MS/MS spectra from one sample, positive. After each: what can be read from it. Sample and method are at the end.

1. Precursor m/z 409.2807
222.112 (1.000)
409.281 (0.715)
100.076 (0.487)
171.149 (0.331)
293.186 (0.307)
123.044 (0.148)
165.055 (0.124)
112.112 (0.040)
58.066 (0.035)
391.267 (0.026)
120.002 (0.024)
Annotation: C21H37N4O4+; most likely C21H36N4O4 as [M+H]+. No structure assigned. Class: Phenols. Estimated probability 0.98. Elutes at 0.5 min.
Peak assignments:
- m/z 100.076 C5H10NO+
- m/z 123.044 C7H7O2+
- m/z 165.055 C9H9O3+
- m/z 171.149 C9H19N2O+
- m/z 222.112 C12H16NO3+
- m/z 293.186 C16H25N2O3+
- m/z 409.281 C21H37N4O4+ (precursor)
Candidates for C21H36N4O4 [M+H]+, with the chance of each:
- 20% CC(=O)NCCCNCCCCNCCCNC(=O)CCc1ccc(O)c(O)c1 (in silico)
- 3% CC(=O)NCCCNCCCCN(CCCN)C(=O)CCc1ccc(O)c(O)c1 (in silico)
- 77% something else

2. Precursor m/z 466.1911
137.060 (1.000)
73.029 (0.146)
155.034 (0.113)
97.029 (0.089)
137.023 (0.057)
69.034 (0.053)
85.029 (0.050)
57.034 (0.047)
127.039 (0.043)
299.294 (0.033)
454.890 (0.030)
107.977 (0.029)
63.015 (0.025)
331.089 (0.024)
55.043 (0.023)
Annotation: C19H32NO12+; most likely C19H28O12 as [M+NH4]+. No structure assigned. Estimated probability 0.93. Elutes at 0.6 min.
Peak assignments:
- m/z 57.034 C3H5O+
- m/z 69.034 C4H5O+
- m/z 73.029 C3H5O2+
- m/z 85.029 C4H5O2+
- m/z 97.029 C5H5O2+
- m/z 127.039 C6H7O3+
- m/z 137.023 C7H5O3+
- m/z 137.060 C8H9O2+
- m/z 155.034 C7H7O4+

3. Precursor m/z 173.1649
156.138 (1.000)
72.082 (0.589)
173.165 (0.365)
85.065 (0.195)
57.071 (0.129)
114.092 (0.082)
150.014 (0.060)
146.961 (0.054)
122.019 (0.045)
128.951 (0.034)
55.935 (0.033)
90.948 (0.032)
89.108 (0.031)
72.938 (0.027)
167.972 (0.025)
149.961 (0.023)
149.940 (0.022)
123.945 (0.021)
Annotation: C9H21N2O+; most likely C9H20N2O as [M+H]+. No structure assigned. Class: Carboximidic acids and derivatives. Estimated probability 0.98. Elutes at 0.6 min.
Peak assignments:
- m/z 57.071 C4H9+
- m/z 72.082 C4H10N+
- m/z 85.065 C5H9O+
- m/z 114.092 C6H12NO+
- m/z 156.138 C9H18NO+
- m/z 173.165 C9H21N2O+ (precursor)

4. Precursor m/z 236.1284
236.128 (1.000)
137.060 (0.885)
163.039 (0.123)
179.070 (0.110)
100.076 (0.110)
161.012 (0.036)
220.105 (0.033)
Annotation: Ion formula C13H18NO3+; adduct and structure open. Estimated probability 0.98. Elutes at 0.7 min.
Peak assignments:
- m/z 100.076 C5H10NO+
- m/z 137.060 C8H9O2+
- m/z 163.039 C9H7O3+
- m/z 179.070 C10H11O3+
- m/z 236.128 C13H18NO3+ (precursor)
Candidates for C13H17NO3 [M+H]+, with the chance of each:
- 14% COc1cc(CCC(=O)NC2CC2)ccc1O (in silico)
- 8% N-[2-(3,4-dihydroxyphenyl)ethyl]pent-4-enamide, C=CCCC(=O)NCCc1ccc(O)c(O)c1
- 4% CC(C)CNC(=O)c1ccc2c(c1)OCCO2
- 74% something else

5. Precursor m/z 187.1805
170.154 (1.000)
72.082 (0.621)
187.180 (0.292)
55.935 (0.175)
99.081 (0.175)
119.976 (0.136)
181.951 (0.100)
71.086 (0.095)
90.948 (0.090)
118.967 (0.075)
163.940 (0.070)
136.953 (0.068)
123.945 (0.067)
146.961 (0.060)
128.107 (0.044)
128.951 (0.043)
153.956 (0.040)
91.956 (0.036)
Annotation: C10H23N2O+; most likely C10H22N2O as [M+H]+. No structure assigned. Estimated probability 0.96. Elutes at 1.1 min.
Peak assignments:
- m/z 71.086 C5H11+
- m/z 72.082 C4H10N+
- m/z 99.081 C6H11O+
- m/z 128.107 C7H14NO+
- m/z 170.154 C10H20NO+
- m/z 187.180 C10H23N2O+ (precursor)

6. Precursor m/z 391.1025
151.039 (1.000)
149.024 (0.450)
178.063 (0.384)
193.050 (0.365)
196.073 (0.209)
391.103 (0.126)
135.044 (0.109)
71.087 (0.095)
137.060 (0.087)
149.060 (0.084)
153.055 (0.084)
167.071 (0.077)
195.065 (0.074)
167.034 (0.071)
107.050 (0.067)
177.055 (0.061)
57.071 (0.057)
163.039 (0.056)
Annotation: Ion formula probably C19H19O9+. Estimated probability 0.65. Elutes at 1.1 min.
Peak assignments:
- m/z 57.071 C4H9+
- m/z 71.087 C5H11+
- m/z 107.050 C7H7O+
- m/z 135.044 C8H7O2+
- m/z 137.060 C8H9O2+
- m/z 149.024 C8H5O3+
- m/z 149.060 C9H9O2+
- m/z 151.039 C8H7O3+
- m/z 153.055 C8H9O3+
- m/z 163.039 C9H7O3+
- m/z 167.034 C8H7O4+
- m/z 167.071 C9H11O3+
- m/z 177.055 C10H9O3+
- m/z 178.063 C10H10O3+•
- m/z 193.050 C10H9O4+
- m/z 195.065 C10H11O4+
- m/z 196.073 C10H12O4+•
- m/z 391.103 C19H19O9+ (precursor)

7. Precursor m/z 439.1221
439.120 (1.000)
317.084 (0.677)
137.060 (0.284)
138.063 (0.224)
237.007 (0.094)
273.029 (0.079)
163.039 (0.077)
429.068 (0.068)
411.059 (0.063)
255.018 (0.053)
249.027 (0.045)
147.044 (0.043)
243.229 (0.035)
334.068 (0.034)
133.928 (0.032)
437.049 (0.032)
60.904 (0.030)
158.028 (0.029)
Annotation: C18H24NaO11+; most likely C18H24O11 as [M+Na]+. No structure assigned. Estimated probability 0.96. Elutes at 1.1 min.
Peak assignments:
- m/z 137.060 C8H9O2+
- m/z 147.044 C9H7O2+
- m/z 163.039 C9H7O3+
- m/z 317.084 C11H18NaO9+
- m/z 439.120 C18H24NaO11+ (precursor)
Candidates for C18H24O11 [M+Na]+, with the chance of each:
- 7% O=C(OC1OC(COC2OCC(O)C(O)C2O)C(O)C(O)C1O)c1ccccc1
- 5% Paeonicluside, O=Cc1ccccc1OC1OC(COC2OCC(O)C(O)C2O)C(O)C(O)C1O
- 88% something else

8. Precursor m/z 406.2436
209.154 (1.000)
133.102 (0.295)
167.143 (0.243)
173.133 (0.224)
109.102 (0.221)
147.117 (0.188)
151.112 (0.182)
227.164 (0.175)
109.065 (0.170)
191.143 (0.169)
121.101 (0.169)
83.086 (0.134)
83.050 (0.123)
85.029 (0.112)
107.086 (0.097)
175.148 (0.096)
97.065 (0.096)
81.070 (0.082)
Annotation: C19H36NO8+; most likely C19H32O8 as [M+NH4]+. No structure assigned. Class: Prenol lipids. Estimated probability 0.98. Elutes at 1.1 min.
Peak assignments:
- m/z 81.070 C6H9+
- m/z 83.050 C5H7O+
- m/z 83.086 C6H11+
- m/z 85.029 C4H5O2+
- m/z 97.065 C6H9O+
- m/z 107.086 C8H11+
- m/z 109.065 C7H9O+
- m/z 109.102 C8H13+
- m/z 121.101 C9H13+
- m/z 133.102 C10H13+
- m/z 147.117 C11H15+
- m/z 151.112 C10H15O+
- m/z 167.143 C11H19O+
- m/z 173.133 C13H17+
- m/z 175.148 C13H19+
- m/z 191.143 C13H19O+
- m/z 209.154 C13H21O2+
- m/z 227.164 C13H23O3+

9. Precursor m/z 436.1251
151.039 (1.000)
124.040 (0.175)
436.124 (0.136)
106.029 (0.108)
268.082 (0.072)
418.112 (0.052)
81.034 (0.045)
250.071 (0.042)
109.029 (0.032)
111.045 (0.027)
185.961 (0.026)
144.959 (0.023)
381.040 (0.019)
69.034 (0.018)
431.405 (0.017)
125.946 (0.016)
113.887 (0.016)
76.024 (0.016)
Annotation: C20H22NO10+; most likely C20H21NO10 as [M+H]+. No structure assigned. Estimated probability 0.98. Elutes at 1.2 min.
Peak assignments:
- m/z 81.034 C5H5O+
- m/z 106.029 C6H4NO+
- m/z 124.040 C6H6NO2+
- m/z 151.039 C8H7O3+
- m/z 250.071 C12H12NO5+
- m/z 268.082 C12H14NO6+
- m/z 436.124 C20H22NO10+ (precursor)

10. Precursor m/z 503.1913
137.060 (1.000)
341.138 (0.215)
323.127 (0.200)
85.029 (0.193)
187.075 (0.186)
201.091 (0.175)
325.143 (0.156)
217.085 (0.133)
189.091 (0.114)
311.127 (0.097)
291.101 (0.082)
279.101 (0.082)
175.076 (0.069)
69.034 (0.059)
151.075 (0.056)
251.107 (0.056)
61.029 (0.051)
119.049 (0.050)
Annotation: Ion formula C26H31O10+; adduct and structure open. Estimated probability 0.99. Elutes at 1.2 min.
Peak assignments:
- m/z 61.029 C2H5O2+
- m/z 69.034 C4H5O+
- m/z 85.029 C4H5O2+
- m/z 119.049 C8H7O+
- m/z 137.060 C8H9O2+
- m/z 151.075 C9H11O2+
- m/z 175.076 C11H11O2+
- m/z 187.075 C12H11O2+
- m/z 189.091 C12H13O2+
- m/z 201.091 C13H13O2+
- m/z 217.085 C13H13O3+
- m/z 251.107 C17H15O2+
- m/z 279.101 C18H15O3+
- m/z 291.101 C19H15O3+
- m/z 311.127 C19H19O4+
- m/z 325.143 C20H21O4+
- m/z 341.138 C20H21O5+

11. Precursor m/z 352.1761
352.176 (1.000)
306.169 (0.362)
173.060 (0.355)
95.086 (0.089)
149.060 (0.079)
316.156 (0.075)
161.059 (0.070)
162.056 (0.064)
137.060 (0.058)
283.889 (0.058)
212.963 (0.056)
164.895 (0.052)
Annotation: Ion formula probably C18H26NO6+. Estimated probability 0.72. Elutes at 1.2 min.
Peak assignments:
- m/z 95.086 C7H11+
- m/z 137.060 C8H9O2+
- m/z 149.060 C9H9O2+
- m/z 161.059 C10H9O2+
- m/z 162.056 C9H8NO2+
- m/z 173.060 C11H9O2+
- m/z 306.169 C17H24NO4+
- m/z 316.156 C18H22NO4+
- m/z 352.176 C18H26NO6+ (precursor)
Candidates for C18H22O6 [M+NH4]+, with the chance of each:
- 10% aigialomycin D, CC1CC=CC(O)C(O)CCC=Cc2cc(O)cc(O)c2C(=O)O1
- 4% 5'beta-hydroxyzearalenone, CC1CCCC(=O)C(O)CCC=Cc2cc(O)cc(O)c2C(=O)O1
- 86% something else

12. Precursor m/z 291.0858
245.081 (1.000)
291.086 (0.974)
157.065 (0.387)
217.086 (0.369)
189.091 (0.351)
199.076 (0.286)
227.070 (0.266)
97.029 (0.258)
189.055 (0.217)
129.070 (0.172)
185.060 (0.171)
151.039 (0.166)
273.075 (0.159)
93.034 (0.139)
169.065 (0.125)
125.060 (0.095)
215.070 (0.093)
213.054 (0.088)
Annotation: Ion formula C15H15O6+; adduct and structure open. Estimated probability 1.00. Elutes at 1.4 min.
Peak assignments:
- m/z 93.034 C6H5O+
- m/z 97.029 C5H5O2+
- m/z 125.060 C7H9O2+
- m/z 129.070 C10H9+
- m/z 151.039 C8H7O3+
- m/z 157.065 C11H9O+
- m/z 169.065 C12H9O+
- m/z 185.060 C12H9O2+
- m/z 189.055 C11H9O3+
- m/z 189.091 C12H13O2+
- m/z 199.076 C13H11O2+
- m/z 213.054 C13H9O3+
- m/z 215.070 C13H11O3+
- m/z 217.086 C13H13O3+
- m/z 227.070 C14H11O3+
- m/z 245.081 C14H13O4+
- m/z 273.075 C15H13O5+
- m/z 291.086 C15H15O6+ (precursor)

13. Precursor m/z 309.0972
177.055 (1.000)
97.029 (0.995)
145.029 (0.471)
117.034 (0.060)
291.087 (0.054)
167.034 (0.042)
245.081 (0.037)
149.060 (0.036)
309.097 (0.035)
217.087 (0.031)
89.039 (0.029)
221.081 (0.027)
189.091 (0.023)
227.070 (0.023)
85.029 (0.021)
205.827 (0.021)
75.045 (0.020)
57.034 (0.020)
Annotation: Ion formula C15H17O7+; adduct and structure open. Class: Cinnamic acids and derivatives. Estimated probability 0.99. Elutes at 1.4 min.
Peak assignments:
- m/z 97.029 C5H5O2+
- m/z 117.034 C8H5O+
- m/z 145.029 C9H5O2+
- m/z 167.034 C8H7O4+
- m/z 177.055 C10H9O3+
- m/z 291.087 C15H15O6+
- m/z 309.097 C15H17O7+ (precursor)

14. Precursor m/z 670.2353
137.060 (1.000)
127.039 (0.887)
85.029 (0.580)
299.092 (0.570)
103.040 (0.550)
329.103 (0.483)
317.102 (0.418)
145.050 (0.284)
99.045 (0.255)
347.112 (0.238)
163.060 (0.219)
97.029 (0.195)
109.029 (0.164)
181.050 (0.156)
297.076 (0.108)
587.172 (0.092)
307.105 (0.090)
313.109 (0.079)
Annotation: C30H40NO16+; most likely C30H36O16 as [M+NH4]+. No structure assigned. Estimated probability 0.99. Elutes at 1.5 min.
Peak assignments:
- m/z 85.029 C4H5O2+
- m/z 97.029 C5H5O2+
- m/z 99.045 C5H7O2+
- m/z 103.040 C4H7O3+
- m/z 109.029 C6H5O2+
- m/z 127.039 C6H7O3+
- m/z 137.060 C8H9O2+
- m/z 145.050 C6H9O4+
- m/z 163.060 C6H11O5+
- m/z 181.050 C9H9O4+
- m/z 297.076 C17H13O5+
- m/z 299.092 C17H15O5+
- m/z 317.102 C17H17O6+
- m/z 329.103 C18H17O6+
- m/z 347.112 C18H19O7+
Candidates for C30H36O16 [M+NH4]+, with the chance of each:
- 11% COc1cc(C2Oc3c(OC)cc(C(=O)O)cc3C2CO)ccc1OC1OC(COC(=O)CC(C)(O)CC(=O)O)C(O)C(O)C1O (in silico)
- 89% something else

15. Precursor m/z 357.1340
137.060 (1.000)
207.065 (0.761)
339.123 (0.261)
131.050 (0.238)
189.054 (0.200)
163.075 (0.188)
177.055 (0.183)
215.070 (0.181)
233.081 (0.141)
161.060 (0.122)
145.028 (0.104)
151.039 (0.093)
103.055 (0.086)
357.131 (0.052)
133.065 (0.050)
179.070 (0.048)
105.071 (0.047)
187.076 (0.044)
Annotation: Ion formula C20H21O6+; adduct and structure open. Estimated probability 1.00. Elutes at 1.7 min.
Peak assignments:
- m/z 103.055 C8H7+
- m/z 105.071 C8H9+
- m/z 131.050 C9H7O+
- m/z 133.065 C9H9O+
- m/z 137.060 C8H9O2+
- m/z 145.028 C9H5O2+
- m/z 151.039 C8H7O3+
- m/z 161.060 C10H9O2+
- m/z 163.075 C10H11O2+
- m/z 177.055 C10H9O3+
- m/z 179.070 C10H11O3+
- m/z 187.076 C12H11O2+
- m/z 189.054 C11H9O3+
- m/z 207.065 C11H11O4+
- m/z 215.070 C13H11O3+
- m/z 233.081 C13H13O4+
- m/z 339.123 C20H19O5+
- m/z 357.131 C20H21O6+ (precursor)

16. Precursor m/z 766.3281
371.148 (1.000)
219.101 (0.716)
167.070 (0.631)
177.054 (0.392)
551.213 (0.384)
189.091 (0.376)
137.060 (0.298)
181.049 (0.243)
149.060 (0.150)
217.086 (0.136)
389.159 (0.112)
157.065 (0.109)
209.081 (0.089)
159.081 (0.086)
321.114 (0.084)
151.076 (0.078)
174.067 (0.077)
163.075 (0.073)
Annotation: C37H52NO16+; most likely C37H48O16 as [M+NH4]+. No structure assigned. Estimated probability 0.98. Elutes at 1.8 min.
Peak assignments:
- m/z 137.060 C8H9O2+
- m/z 149.060 C9H9O2+
- m/z 151.076 C9H11O2+
- m/z 157.065 C11H9O+
- m/z 159.081 C11H11O+
- m/z 163.075 C10H11O2+
- m/z 167.070 C9H11O3+
- m/z 177.054 C10H9O3+
- m/z 189.091 C12H13O2+
- m/z 209.081 C11H13O4+
- m/z 217.086 C13H13O3+
- m/z 219.101 C13H15O3+
- m/z 321.114 C20H17O4+
- m/z 371.148 C21H23O6+
- m/z 389.159 C21H25O7+
- m/z 551.213 C27H35O12+

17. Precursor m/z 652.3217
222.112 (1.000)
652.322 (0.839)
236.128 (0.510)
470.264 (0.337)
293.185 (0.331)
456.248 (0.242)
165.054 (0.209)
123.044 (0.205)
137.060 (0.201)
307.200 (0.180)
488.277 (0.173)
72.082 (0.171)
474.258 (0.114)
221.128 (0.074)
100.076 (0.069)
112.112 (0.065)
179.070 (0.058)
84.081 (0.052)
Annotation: C35H46N3O9+; most likely C35H45N3O9 as [M+H]+. No structure assigned. Class: Phenols. Estimated probability 0.93. Elutes at 1.9 min.
Peak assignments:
- m/z 72.082 C4H10N+
- m/z 84.081 C5H10N+
- m/z 100.076 C5H10NO+
- m/z 112.112 C7H14N+
- m/z 123.044 C7H7O2+
- m/z 137.060 C8H9O2+
- m/z 165.054 C9H9O3+
- m/z 179.070 C10H11O3+
- m/z 221.128 C12H17N2O2+
- m/z 222.112 C12H16NO3+
- m/z 236.128 C13H18NO3+
- m/z 293.185 C16H25N2O3+
- m/z 456.248 C22H36N2O8+•
- m/z 470.264 C23H38N2O8+•
- m/z 474.258 C22H38N2O9+•
- m/z 488.277 C26H38N3O6+
- m/z 652.322 C35H46N3O9+ (precursor)
Candidates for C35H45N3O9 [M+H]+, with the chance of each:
- 5% COc1cc(CCC(=O)NCCCCN(CCCNC(=O)CCc2ccc(O)c(O)c2)C(=O)CCc2ccc(O)c(O)c2)ccc1O (in silico)
- 4% O=C(CCc1ccc(O)c(O)c1)NCCCCN(CCCNC(=O)CCc1ccc(O)c(O)c1)C(=O)CCCc1ccc(O)c(O)c1 (in silico)
- 3% COc1cc(CCC(=O)N(CCCCNC(=O)CCc2ccc(O)c(O)c2)CCCNC(=O)CCc2ccc(O)c(O)c2)ccc1O (in silico)
- 3% COc1cc(CCC(=O)NCCCN(CCCCNC(=O)CCc2ccc(O)c(O)c2)C(=O)CCc2ccc(O)c(O)c2)ccc1O (in silico)
- 85% something else

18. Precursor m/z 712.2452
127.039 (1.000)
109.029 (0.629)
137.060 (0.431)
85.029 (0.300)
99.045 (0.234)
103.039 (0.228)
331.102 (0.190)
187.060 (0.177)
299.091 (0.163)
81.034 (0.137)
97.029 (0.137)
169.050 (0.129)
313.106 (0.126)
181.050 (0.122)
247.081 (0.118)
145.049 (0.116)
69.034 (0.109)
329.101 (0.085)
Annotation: C32H42NO17+; most likely C32H38O17 as [M+NH4]+. No structure assigned. Estimated probability 0.98. Elutes at 1.9 min.
Peak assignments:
- m/z 69.034 C4H5O+
- m/z 81.034 C5H5O+
- m/z 85.029 C4H5O2+
- m/z 97.029 C5H5O2+
- m/z 99.045 C5H7O2+
- m/z 103.039 C4H7O3+
- m/z 109.029 C6H5O2+
- m/z 127.039 C6H7O3+
- m/z 137.060 C8H9O2+
- m/z 145.049 C6H9O4+
- m/z 169.050 C8H9O4+
- m/z 181.050 C9H9O4+
- m/z 187.060 C8H11O5+
- m/z 247.081 C10H15O7+
- m/z 299.091 C17H15O5+

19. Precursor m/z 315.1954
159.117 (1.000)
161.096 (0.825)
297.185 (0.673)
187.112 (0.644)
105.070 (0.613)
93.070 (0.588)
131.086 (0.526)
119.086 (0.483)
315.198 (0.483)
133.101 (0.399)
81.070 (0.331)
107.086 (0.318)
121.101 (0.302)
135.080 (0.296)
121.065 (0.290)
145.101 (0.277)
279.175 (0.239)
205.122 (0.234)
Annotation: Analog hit: 7-hydroxy-10-(hydroxymethyl)-4,8,11,15-tetramethylbicyclo[11.2.0]pentadeca-4,8,14-trien-6-one | CC1=CC(=O)C(O)C(C)=CC(CO)C(C)CC2C=C(C)C2CC1 | [M+H-H2O]+ | delta +13.9793 | +O -H2. Ion formula C20H27O3+. Treat the relationship as a lead only. Elutes at 2.3 min.
Peak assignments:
- m/z 81.070 C6H9+
- m/z 93.070 C7H9+
- m/z 105.070 C8H9+
- m/z 107.086 C8H11+
- m/z 119.086 C9H11+
- m/z 121.065 C8H9O+
- m/z 121.101 C9H13+
- m/z 131.086 C10H11+
- m/z 133.101 C10H13+
- m/z 135.080 C9H11O+
- m/z 145.101 C11H13+
- m/z 159.117 C12H15+
- m/z 161.096 C11H13O+
- m/z 187.112 C13H15O+
- m/z 279.175 C20H23O+
- m/z 297.185 C20H25O2+
- m/z 315.198 C20H27O3+ (precursor)

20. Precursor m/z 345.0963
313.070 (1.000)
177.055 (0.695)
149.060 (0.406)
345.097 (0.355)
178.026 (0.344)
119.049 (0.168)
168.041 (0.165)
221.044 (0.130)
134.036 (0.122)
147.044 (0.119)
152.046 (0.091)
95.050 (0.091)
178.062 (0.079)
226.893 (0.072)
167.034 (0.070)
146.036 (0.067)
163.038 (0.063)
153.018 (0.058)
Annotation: Ion formula C18H17O7+; adduct and structure open. Estimated probability 0.99. Elutes at 2.5 min.
Peak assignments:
- m/z 95.050 C6H7O+
- m/z 119.049 C8H7O+
- m/z 134.036 C8H6O2+•
- m/z 147.044 C9H7O2+
- m/z 149.060 C9H9O2+
- m/z 153.018 C7H5O4+
- m/z 167.034 C8H7O4+
- m/z 168.041 C8H8O4+•
- m/z 177.055 C10H9O3+
- m/z 178.026 C9H6O4+•
- m/z 221.044 C11H9O5+
- m/z 313.070 C17H13O6+
- m/z 345.097 C18H17O7+ (precursor)

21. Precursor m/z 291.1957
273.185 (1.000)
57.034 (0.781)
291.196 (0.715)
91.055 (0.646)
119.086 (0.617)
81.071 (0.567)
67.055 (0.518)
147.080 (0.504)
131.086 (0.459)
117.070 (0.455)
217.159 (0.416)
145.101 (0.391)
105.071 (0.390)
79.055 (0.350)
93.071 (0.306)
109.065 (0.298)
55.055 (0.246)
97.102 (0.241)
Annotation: Ion formula C18H27O3+; adduct and structure open. Estimated probability 1.00. Elutes at 3.2 min.
Peak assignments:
- m/z 55.055 C4H7+
- m/z 57.034 C3H5O+
- m/z 67.055 C5H7+
- m/z 79.055 C6H7+
- m/z 81.071 C6H9+
- m/z 91.055 C7H7+
- m/z 93.071 C7H9+
- m/z 97.102 C7H13+
- m/z 105.071 C8H9+
- m/z 109.065 C7H9O+
- m/z 117.070 C9H9+
- m/z 119.086 C9H11+
- m/z 131.086 C10H11+
- m/z 145.101 C11H13+
- m/z 147.080 C10H11O+
- m/z 217.159 C15H21O+
- m/z 273.185 C18H25O2+
- m/z 291.196 C18H27O3+ (precursor)

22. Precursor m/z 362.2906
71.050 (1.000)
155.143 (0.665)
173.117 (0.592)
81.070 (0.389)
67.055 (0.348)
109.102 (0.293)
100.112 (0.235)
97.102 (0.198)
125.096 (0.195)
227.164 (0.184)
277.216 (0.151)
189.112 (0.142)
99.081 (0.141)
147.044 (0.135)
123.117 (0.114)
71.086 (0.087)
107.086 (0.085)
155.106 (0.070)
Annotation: Ion formula C19H40NO5+; adduct and structure open. Class: Fatty Acyls. Estimated probability 0.99. Elutes at 3.2 min.
Peak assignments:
- m/z 67.055 C5H7+
- m/z 71.050 C4H7O+
- m/z 71.086 C5H11+
- m/z 81.070 C6H9+
- m/z 97.102 C7H13+
- m/z 99.081 C6H11O+
- m/z 107.086 C8H11+
- m/z 109.102 C8H13+
- m/z 123.117 C9H15+
- m/z 125.096 C8H13O+
- m/z 155.143 C10H19O+
- m/z 173.117 C9H17O3+
- m/z 189.112 C9H17O4+
- m/z 277.216 C18H29O2+

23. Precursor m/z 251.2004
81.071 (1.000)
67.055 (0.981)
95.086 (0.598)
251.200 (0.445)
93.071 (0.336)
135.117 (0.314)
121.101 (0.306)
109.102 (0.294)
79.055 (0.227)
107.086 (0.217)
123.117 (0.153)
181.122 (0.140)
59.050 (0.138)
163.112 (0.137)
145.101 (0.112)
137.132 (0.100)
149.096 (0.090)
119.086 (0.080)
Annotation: Ion formula C16H27O2+; adduct and structure open. Class: Fatty Acyls. Estimated probability 1.00. Elutes at 4.0 min.
Peak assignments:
- m/z 59.050 C3H7O+
- m/z 67.055 C5H7+
- m/z 79.055 C6H7+
- m/z 81.071 C6H9+
- m/z 93.071 C7H9+
- m/z 95.086 C7H11+
- m/z 107.086 C8H11+
- m/z 109.102 C8H13+
- m/z 119.086 C9H11+
- m/z 121.101 C9H13+
- m/z 123.117 C9H15+
- m/z 135.117 C10H15+
- m/z 137.132 C10H17+
- m/z 149.096 C10H13O+
- m/z 163.112 C11H15O+
- m/z 181.122 C11H17O2+
- m/z 251.200 C16H27O2+ (precursor)

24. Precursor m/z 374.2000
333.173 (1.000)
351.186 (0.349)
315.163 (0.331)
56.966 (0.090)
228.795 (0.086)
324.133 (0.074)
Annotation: No annotation. Elutes at 4.2 min.

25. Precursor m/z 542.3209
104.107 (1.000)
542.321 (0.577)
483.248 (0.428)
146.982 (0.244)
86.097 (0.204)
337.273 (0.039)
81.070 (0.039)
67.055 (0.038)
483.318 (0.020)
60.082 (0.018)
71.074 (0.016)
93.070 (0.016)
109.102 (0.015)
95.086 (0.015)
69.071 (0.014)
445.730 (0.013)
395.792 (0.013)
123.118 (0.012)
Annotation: Ion formula C26H50NNaO7P+; adduct and structure open. Class: Glycerophospholipids. Estimated probability 0.99. Elutes at 4.5 min.
Peak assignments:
- m/z 86.097 C5H12N+
- m/z 104.107 C5H14NO+
- m/z 146.982 C2H5NaO4P+
- m/z 483.248 C23H41NaO7P+
- m/z 542.321 C26H50NNaO7P+ (precursor)

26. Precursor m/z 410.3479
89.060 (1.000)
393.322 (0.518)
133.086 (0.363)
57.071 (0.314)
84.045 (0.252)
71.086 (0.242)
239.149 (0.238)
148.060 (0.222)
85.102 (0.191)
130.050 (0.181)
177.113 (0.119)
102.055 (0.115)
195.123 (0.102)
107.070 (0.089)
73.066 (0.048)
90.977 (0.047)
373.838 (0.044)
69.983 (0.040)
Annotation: Ion formula C21H48NO6+; adduct and structure open. Class: Organooxygen compounds. Estimated probability 0.99. Elutes at 5.0 min.
Peak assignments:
- m/z 57.071 C4H9+
- m/z 71.086 C5H11+
- m/z 73.066 C4H9O+
- m/z 85.102 C6H13+
- m/z 107.070 C4H11O3+
- m/z 195.123 C8H19O5+
- m/z 239.149 C10H23O6+
- m/z 393.322 C21H45O6+

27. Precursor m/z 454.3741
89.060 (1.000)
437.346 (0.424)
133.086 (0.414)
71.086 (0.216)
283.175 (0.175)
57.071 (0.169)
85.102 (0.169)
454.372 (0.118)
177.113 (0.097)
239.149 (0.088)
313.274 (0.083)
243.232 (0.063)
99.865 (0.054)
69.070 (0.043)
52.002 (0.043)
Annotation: C23H52NO7+; most likely C23H48O7 as [M+NH4]+. No structure assigned. Class: Organooxygen compounds. Estimated probability 0.95. Elutes at 5.0 min.
Peak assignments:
- m/z 57.071 C4H9+
- m/z 69.070 C5H9+
- m/z 71.086 C5H11+
- m/z 85.102 C6H13+
- m/z 89.060 C4H9O2+
- m/z 133.086 C6H13O3+
- m/z 177.113 C8H17O4+
- m/z 239.149 C10H23O6+
- m/z 243.232 C15H31O2+
- m/z 283.175 C12H27O7+
- m/z 437.346 C23H49O7+
- m/z 454.372 C23H52NO7+ (precursor)
Candidates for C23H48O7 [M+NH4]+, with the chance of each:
- 17% CCCCCCCCCCOCC(C)OCCOCCOCCOCCOCCO (in silico)
- 83% something else

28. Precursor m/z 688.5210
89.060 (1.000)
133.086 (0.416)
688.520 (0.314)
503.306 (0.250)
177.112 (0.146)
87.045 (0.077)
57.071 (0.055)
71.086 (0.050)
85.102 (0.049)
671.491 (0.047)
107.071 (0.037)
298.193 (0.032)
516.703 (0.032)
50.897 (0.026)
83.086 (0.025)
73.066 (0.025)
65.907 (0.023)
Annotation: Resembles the [M+NH4]+ spectrum of Polidocanol (CCCCCCCCCCCCOCCOCCOCCOCCOCCOCCOCCOCCOCCO, m/z 600.4681); the precursor differs by +C4H8O2. So [M+NH4]+ of C34H70O12. The scaffold is a hypothesis. Elutes at 5.3 min.
Peak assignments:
- m/z 57.071 C4H9+
- m/z 71.086 C5H11+
- m/z 73.066 C4H9O+
- m/z 83.086 C6H11+
- m/z 85.102 C6H13+
- m/z 87.045 C4H7O2+
- m/z 89.060 C4H9O2+
- m/z 107.071 C4H11O3+
- m/z 133.086 C6H13O3+
- m/z 177.112 C8H17O4+
- m/z 503.306 C22H47O12+
- m/z 688.520 C34H74NO12+ (precursor)

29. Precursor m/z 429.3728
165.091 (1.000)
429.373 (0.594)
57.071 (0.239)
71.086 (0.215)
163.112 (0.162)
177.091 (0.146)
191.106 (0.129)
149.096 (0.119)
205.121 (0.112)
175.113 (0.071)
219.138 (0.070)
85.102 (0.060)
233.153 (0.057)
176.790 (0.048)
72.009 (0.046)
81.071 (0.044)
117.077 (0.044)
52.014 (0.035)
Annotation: Ion formula C29H49O2+; adduct and structure open. Class: Prenol lipids. Estimated probability 0.99. Elutes at 7.8 min.
Peak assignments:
- m/z 57.071 C4H9+
- m/z 71.086 C5H11+
- m/z 81.071 C6H9+
- m/z 85.102 C6H13+
- m/z 149.096 C10H13O+
- m/z 163.112 C11H15O+
- m/z 165.091 C10H13O2+
- m/z 175.113 C12H15O+
- m/z 177.091 C11H13O2+
- m/z 191.106 C12H15O2+
- m/z 219.138 C14H19O2+
- m/z 233.153 C15H21O2+
- m/z 429.373 C29H49O2+ (precursor)
Candidates, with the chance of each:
- 12% Cc1c(C)c2c(c(C)c1O)C=CC(C)(CCCC(C)CCCC(C)CCCC(C)C)O2 as [M+H]+
- 9% Tocopherylquinone, CC1=C(C)C(=O)C(CCC(C)(O)CCCC(C)CCCC(C)CCCC(C)C)=C(C)C1=O as [M+H-H2O]+
- 4% Cc1c(C)c2c(c(C)c1O)CCC(C)(CCCC(C)CCCC(C)CCCC(C)(C)O)O2 as [M+H-H2O]+
- 3% 13-hydroxy-alpha-tocopherol, Cc1c(C)c2c(c(C)c1O)CCC(C)(CCCC(C)CCCC(C)CCCC(C)CO)O2 as [M+H-H2O]+
- 72% something else

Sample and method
Organism: Solanum tuberosum
MS platform: Orbitrap
Sample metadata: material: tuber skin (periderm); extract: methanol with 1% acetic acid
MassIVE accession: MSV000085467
